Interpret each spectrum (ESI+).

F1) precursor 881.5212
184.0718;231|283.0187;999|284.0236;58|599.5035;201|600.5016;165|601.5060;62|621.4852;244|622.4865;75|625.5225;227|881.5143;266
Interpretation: No confident match or formula. RT 9.4 min.

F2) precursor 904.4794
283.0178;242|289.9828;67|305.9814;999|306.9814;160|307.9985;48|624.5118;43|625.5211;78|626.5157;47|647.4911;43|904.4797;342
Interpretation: Unknown. RT 9.8 min.

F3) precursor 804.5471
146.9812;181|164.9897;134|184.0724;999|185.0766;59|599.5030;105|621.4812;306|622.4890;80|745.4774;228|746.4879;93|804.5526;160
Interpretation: Composition C44H80NNaO8P+; not identified further. RT 10.7 min.
Fragment ions: 146.9812 C2H5NaO4P+; 599.5030 C39H67O4+; 622.4890 C35H70NNaO4P+; 745.4774 C41H71NaO8P+ loss of C3H9N; 804.5526 C44H80NNaO8P+ (precursor)

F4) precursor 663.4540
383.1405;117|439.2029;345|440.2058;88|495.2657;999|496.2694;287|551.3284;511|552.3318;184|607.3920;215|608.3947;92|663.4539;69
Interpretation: [M+H]+ of Tris(2,4-di-tert-butylphenyl)phosphate (C42H63O4P); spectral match. CC(C)(C)c1ccc(OP(=O)(Oc2ccc(C(C)(C)C)cc2C(C)(C)C)Oc2ccc(C(C)(C)C)cc2C(C)(C)C)c(C(C)(C)C)c1 Isomers are not excluded. RT 10.7 min.
Fragment ions: 383.1405 C22H24O4P+; 439.2029 C26H32O4P+; 495.2657 C30H40O4P+; 551.3284 C34H48O4P+; 607.3920 C38H56O4P+ loss of C4H8; 663.4539 C42H64O4P+ (precursor)

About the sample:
Organism: Mus musculus
MS platform: impact
Extract: methanol-water (1:1)
Material: caecum tissue
Method: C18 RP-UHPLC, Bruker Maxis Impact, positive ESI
Health: colorectal cancer
Dataset: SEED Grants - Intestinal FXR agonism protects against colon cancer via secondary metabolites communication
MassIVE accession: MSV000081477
